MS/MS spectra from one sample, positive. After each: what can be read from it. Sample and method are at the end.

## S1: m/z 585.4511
strong (>30%): 585.4520 [C37H61O5+ (precursor)]
medium (5-30%): 107.0853 [C8H11+] 109.1011 [C8H13+] 121.1010 [C9H13+] 133.0995 135.1165 [C10H15+] 147.1166 [C11H15+] 149.1317 [C11H17+] 159.1176 161.1309 173.1324 [C13H17+] 215.1798 [C16H23+] 261.2207 [C18H29O+] 307.2276 [C19H31O3+] 335.2570 [C21H35O3+] 336.2619 493.4039 [C34H53O2+] 567.4413 [C37H59O4+]
ID: Composition C37H61O5+; not identified further. Likely class: Glycerolipids. It comes off at 586 s.

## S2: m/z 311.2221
strong (>30%): 293.2103 [C18H29O3+]
medium (5-30%): 93.0700 [C7H9+] 105.0465 107.0854 [C8H11+] 109.1011 [C8H13+] 121.0992 135.1165 [C10H15+] 149.1310 165.1272 [C11H17O+] 275.1991 [C18H27O2+] 294.2178
weak (<5%): 95.0869 97.1021 125.0941 133.1001 [C10H13+] 177.1269 [C12H17O+] 277.2155
ID: Composition C18H31O4+; not identified further. It comes off at 406 s.

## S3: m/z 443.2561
strong (>30%): 155.0092 [C3H8O5P+] 183.0408 [C5H12O5P+]
medium (5-30%): 93.0676 98.9835 [H4O4P+] 135.1141 149.1367 156.0121 243.2033
ID: Composition C23H40O6P+; not identified further. Another ion of the same compound would help confirm this. It comes off at 428 s.

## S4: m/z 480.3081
strong (>30%): 155.0109 [C3H8O5P+] 183.0418 [C5H12O5P+] 337.2733 [C21H37O3+]
medium (5-30%): 95.0850 [C7H11+] 98.9846 [H4O4P+] 127.0143 [C2H8O4P+] 148.9968 201.0521 [C5H14O6P+] 338.2769 377.2641
weak (<5%): 184.0469 245.2235
ID: C23H47NO7P+; most likely C23H43O7P as [M+NH4]+. No structure assigned. It comes off at 450 s.
Candidates for C23H43O7P [M+NH4]+, with the chance of each: CCCCCC=CCC=CCCCCCCCC(=O)OCC(O)COP(=O)(O)OCC: 0.45; CCCCCC=CCC=CCCCCCCCC(=O)OCC(O)COP(=O)(OC)OC (in silico): 0.06; something else: 0.49

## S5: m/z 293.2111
strong (>30%): 79.0544 [C6H7+] 93.0707 [C7H9+] 105.0697 [C8H9+] 107.0487 [C7H7O+] 107.0857 [C8H11+] 149.0958 [C10H13O+]
medium (5-30%): 81.0708 83.0499 [C5H7O+] 91.0546 [C7H7+] 97.0652 [C6H9O+] 117.0703 [C9H9+] 119.0856 [C9H11+] 121.1004 [C9H13+] 131.0847 [C10H11+] 133.0993 145.1013 [C11H13+] 163.1117 [C11H15O+] 275.1982
ID: C18H29O3+; most likely C18H28O3 as [M+H]+. No structure assigned. It comes off at 419 s.

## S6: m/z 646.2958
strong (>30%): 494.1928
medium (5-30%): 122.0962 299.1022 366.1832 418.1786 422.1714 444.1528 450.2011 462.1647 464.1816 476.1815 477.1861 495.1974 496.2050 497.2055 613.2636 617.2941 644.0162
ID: No annotation. It comes off at 325 s.

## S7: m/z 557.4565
strong (>30%): 557.4565 [C36H61O4+ (precursor)]
medium (5-30%): 119.0852 [C9H11+] 147.1171 [C11H15+] 161.1315 [C12H17+] 279.2320 [C18H31O2+] 317.2481 [C21H33O2+] 521.4344 [C36H57O2+] 522.4401 539.4463 [C36H59O3+] 540.4482
weak (<5%): 175.1474 [C13H19+] 187.1493 303.2325 [C20H31O2+] 331.2650 387.3241 [C26H43O2+] 401.3412 [C27H45O2+] 415.3572 [C28H47O2+] 487.3823
ID: Ion formula probably C36H61O4+. It comes off at 424 s.

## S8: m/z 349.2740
strong (>30%): 123.0800 [C8H11O+] 179.1429 [C12H19O+] 293.2111 [C18H29O3+] 349.2742 [C22H37O3+ (precursor)]
medium (5-30%): 109.0640 [C7H9O+] 124.0844 135.0796 [C9H11O+] 137.0958 [C9H13O+] 180.1459 193.1587 [C13H21O+] 294.2134 331.2637 [C22H35O2+]
weak (<5%): 109.1018 [C8H13+] 275.2006 [C18H27O2+]
ID: Composition C22H37O3+; not identified further. It comes off at 519 s.

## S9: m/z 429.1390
strong (>30%): 85.0287 [C4H5O2+] 97.0285 [C5H5O2+] 109.0287 [C6H5O2+] 127.0386 [C6H7O3+] 140.0461 [C7H8O3+•] 145.0496 [C6H9O4+] 149.0591 [C9H9O2+] 159.0285 [C6H7O5+] 181.0858 [C10H13O3+] 386.2316
medium (5-30%): 81.0336 [C5H5O+] 87.0081 [C3H3O3+] 105.0183 [C3H5O4+] 121.0642 [C8H9O+] 153.0547 [C8H9O3+] 182.0879 231.0497 [C9H11O7+] 387.2379
ID: C19H25O11+; most likely C19H24O11 as [M+H]+. No structure assigned. It comes off at 265 s.

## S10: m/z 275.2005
strong (>30%): 91.0542 [C7H7+] 105.0703 [C8H9+] 117.0699 [C9H9+] 119.0856 [C9H11+] 131.0860 [C10H11+] 133.1015 [C10H13+] 145.1001 [C11H13+] 147.1174 [C11H15+] 275.1992 [C18H27O2+ (precursor)]
medium (5-30%): 79.0549 [C6H7+] 93.0693 [C7H9+] 95.0847 [C7H11+] 106.0722 107.0846 [C8H11+] 121.0645 [C8H9O+] 121.1014 [C9H13+] 149.0974 159.1175 [C12H15+]
ID: Composition C18H27O2+; not identified further. Likely class: Fatty Acyls. It comes off at 299 s.

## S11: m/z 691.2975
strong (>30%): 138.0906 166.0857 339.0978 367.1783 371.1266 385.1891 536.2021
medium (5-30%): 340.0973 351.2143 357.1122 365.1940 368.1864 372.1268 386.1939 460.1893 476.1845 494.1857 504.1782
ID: Unassigned. It comes off at 297 s.

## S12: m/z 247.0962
strong (>30%): 191.0335 [C10H7O4+] 229.0851 [C14H13O3+]
medium (5-30%): 107.0493 [C7H7O+] 147.0437 [C9H7O2+] 155.0857 [C12H11+] 192.0368 211.0762 [C14H11O2+] 213.0546 [C13H9O3+] 214.0616 [C13H10O3+•] 230.0898 247.0955 [C14H15O4+ (precursor)]
weak (<5%): 183.0813
ID: C14H15O4+; most likely C14H14O4 as [M+H]+. No structure assigned. Likely class: Coumarins and derivatives. It comes off at 277 s.

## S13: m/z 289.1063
strong (>30%): 229.0863 [C14H13O3+]
medium (5-30%): 135.0439 [C8H7O2+] 173.0942 183.0830 211.0742 [C14H11O2+] 213.0537 [C13H9O3+] 214.0613 [C13H10O3+•] 230.0888 289.1053 [C16H17O5+ (precursor)]
weak (<5%): 185.0594 [C12H9O2+] 226.0818 229.0499 [C13H9O4+]
ID: C16H17O5+; most likely C16H16O5 as [M+H]+. No structure assigned. It comes off at 347 s.
Candidates for C16H16O5 [M+H]+, with the chance of each: Marmesin acetate, CC(=O)OC(C)(C)C1Cc2cc3ccc(=O)oc3cc2O1: 0.07; CC(=O)OC(C)(C)C1Cc2c(ccc3ccc(=O)oc23)O1: 0.06; something else: 0.87

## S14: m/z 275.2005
strong (>30%): 105.0706 [C8H9+] 107.0495 [C7H7O+] 133.1010 [C10H13+] 149.0966 [C10H13O+]
medium (5-30%): 79.0544 [C6H7+] 81.0713 91.0540 [C7H7+] 93.0708 95.0867 107.0842 109.1005 [C8H13+] 117.0698 [C9H9+] 119.0847 [C9H11+] 131.0852 [C10H11+] 145.0993 147.1177 161.1326 [C12H17+] 275.2003 [C18H27O2+ (precursor)]
ID: Composition C18H27O2+; not identified further. Likely class: Fatty Acyls. It comes off at 418 s.

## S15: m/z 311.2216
strong (>30%): 91.0549 [C7H7+] 93.0700 [C7H9+] 95.0862 [C7H11+] 105.0701 [C8H9+] 107.0846 [C8H11+] 109.1011 [C8H13+] 119.0846 [C9H11+] 131.0849 [C10H11+] 133.1002 [C10H13+] 145.1005 [C11H13+] 147.1154 149.0945 163.1108 [C11H15O+] 275.2006 [C18H27O2+]
medium (5-30%): 81.0696 [C6H9+] 117.0704 [C9H9+] 159.1167 [C12H15+] 173.1309
ID: Composition C18H31O4+; not identified further. It comes off at 299 s.

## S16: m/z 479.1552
strong (>30%): 231.1016 [C14H15O3+]
medium (5-30%): 175.0389 [C10H7O3+] 232.1051
ID: Composition C23H27O11+; not identified further. It comes off at 290 s.

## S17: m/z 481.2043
strong (>30%): 289.0522 [C9H14NaO9+] 437.2156 [C21H34NaO8+] 481.2046 [C22H34NaO10+ (precursor)]
medium (5-30%): 175.1465 176.1511 271.0423 [C9H12NaO8+] 290.0567 303.0530 395.2054 419.2026 [C21H32NaO7+] 438.2193 463.1941 [C22H32NaO9+] 479.2829
weak (<5%): 119.0851 [C9H11+] 245.0623 [C8H14NaO7+] 377.1921 [C19H30NaO6+] 464.1955
ID: C22H34NaO10+; most likely C22H34O10 as [M+Na]+. No structure assigned. It comes off at 250 s.
Candidates for C22H34O10 [M+Na]+, with the chance of each: CC1=CC(O)CC(C)(C)C1C=CC(C)OC1OC(COC(=O)CC(=O)O)C(O)C(O)C1O (in silico): 0.10; CC1=C(C=CC(C)O)C(C)(C)CC(OC2OC(COC(=O)CC(=O)O)C(O)C(O)C2O)C1 (in silico): 0.04; something else: 0.86

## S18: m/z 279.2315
strong (>30%): 81.0705 [C6H9+] 95.0854 [C7H11+] 109.1007 [C8H13+]
medium (5-30%): 67.0553 79.0555 91.0538 [C7H7+] 93.0698 [C7H9+] 107.0852 [C8H11+] 119.0854 [C9H11+] 121.0997 123.1169 [C9H15+] 131.0851 [C10H11+] 135.1163 [C10H15+] 145.0988 147.1151 149.0965 [C10H13O+] 149.1312 279.2328 [C18H31O2+ (precursor)]
ID: Composition C18H31O2+; not identified further. Likely class: Fatty Acyls. It comes off at 425 s.

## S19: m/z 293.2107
strong (>30%): 107.0853 [C8H11+]
medium (5-30%): 79.0552 91.0536 [C7H7+] 95.0860 [C7H11+] 105.0702 [C8H9+] 107.0463 109.0644 [C7H9O+] 119.0616 119.0866 121.1004 [C9H13+] 125.0959 [C8H13O+] 133.1001 [C10H13+] 135.0799 [C9H11O+] 135.1162 [C10H15+] 145.1005 [C11H13+] 147.1177 149.0961 [C10H13O+] 275.2010 [C18H27O2+]
ID: Composition C18H29O3+; not identified further. Likely class: Fatty Acyls. It comes off at 350 s.

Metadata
Source given for the study: food metagenome
Mass spectrometer: maXis
Study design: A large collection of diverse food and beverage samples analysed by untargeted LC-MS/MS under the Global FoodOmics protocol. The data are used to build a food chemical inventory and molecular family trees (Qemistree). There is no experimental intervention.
Method: dilution 1x
Material: dill
Dataset: GFOP - subsets - Qemistree
Accession: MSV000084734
